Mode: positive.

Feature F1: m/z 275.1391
84.0808:401[C5H10N+ (loss of C10H9NO3)] 88.0394:194[C3H6NO2+ (loss of C12H13NO)] 95.0603:268[C5H7N2+ (loss of C10H12O3)] 101.0598:124[C5H9O2+ (loss of C10H10N2O)] 107.0492:164[C7H7O+ (loss of C8H12N2O2)] 112.0758:999[C6H10NO+ (loss of C9H9NO2)] 112.0868:270 114.0550:117[C5H8NO2+ (loss of C10H11NO)] 130.0648:138[C9H8N+ (loss of C6H11NO3)] 130.0863:669[C6H12NO2+ (loss of C9H7NO)] 131.0888:62 140.0706:824[C7H10NO2+ (loss of C8H9NO)] 142.0497:165[C6H8NO3+ (loss of C9H11N)] 146.0927:84 147.0807:94[C10H11O+ (loss of C5H8N2O2)] 160.0608:112 257.1281:413[C15H17N2O2+ (loss of H2O)] 275.1403:272[precursor]
Identity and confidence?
C15H19N2O3+; most likely C15H18N2O3 as [M+H]+. No structure assigned. It comes off at 2.5 min.
Possible structures for C15H18N2O3 [M+H]+ (probability): O=C(O)CCCCNCC(=O)c1c[nH]c2ccccc12 (in silico) 0.10 | not listed 0.90

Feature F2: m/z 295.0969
85.0288:69[C4H5O2+] 128.8330:68 160.9948:63 179.0842:81 193.1011:88[C15H13+ (loss of C3H2O4)] 195.0807:107[C14H11O+ (loss of C4H4O3)] 197.0600:221[C13H9O2+ (loss of C5H6O2)] 203.0856:130[C16H11+ (loss of C2H4O4)] 207.0806:671[C15H11O+ (loss of C3H4O3)] 209.0952:92[C15H13O+ (loss of C3H2O3)] 221.0965:463[C16H13O+ (loss of C2H2O3)] 231.0805:290[C17H11O+ (loss of CH2O2 + H2O)] 233.0961:158[C17H13O+ (loss of CH2O3)] 235.0753:796[C16H11O2+ (loss of C2H4O2)] 236.0808:100 237.1097:88 249.0915:999[C17H13O2+ (loss of CH2O2)] 251.1063:107[C17H15O2+ (loss of CO2)] 253.0866:146[C16H13O3+ (loss of C2H2O)] 267.1016:390[C17H15O3+ (loss of CO)] 277.0853:436[C18H13O3+ (loss of H2O)] 295.0962:584[precursor]
Best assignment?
The ion is C18H15O4+. It comes off at 2.4 min.

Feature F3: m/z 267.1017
55.0182:109[C3H3O+] 91.0546:77[C7H7+ (loss of C10H8O3)] 100.0755:106 107.0487:189[C7H7O+ (loss of C10H8O2)] 123.0437:187[C7H7O2+ (loss of C10H8O)] 157.0644:101[C11H9O+ (loss of C6H6O2)] 181.0657:73[C13H9O+ (loss of C4H6O2)] 195.0791:88 197.0962:103[C14H13O+ (loss of C3H2O2)] 207.0806:999[C15H11O+ (loss of C2H4O2)] 209.0778:171 221.0965:571[C16H13O+ (loss of CH2O2)] 223.0752:102[C15H11O2+ (loss of C2H4O)] 225.0907:132[C15H13O2+ (loss of C2H2O)] 231.0812:81[C17H11O+ (loss of 2 H2O)] 239.1058:189[C16H15O2+ (loss of CO)] 249.0906:393[C17H13O2+ (loss of H2O)] 250.1062:88
Which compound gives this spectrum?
The ion is C17H15O3+. It comes off at 2.4 min.

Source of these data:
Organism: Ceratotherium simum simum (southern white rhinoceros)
Acquired on: Q Exactive
This injection: latitude and longitude as deposited: 32.88 N, 117.23 W; setting: zoo; health: healthy; material: feces; extract: methanol-water (1:1); method: C18 reverse phase, positive ESI, Q Exactive; sex: female
Data set: SD Zoo - Rhino fecal samples 2019
MassIVE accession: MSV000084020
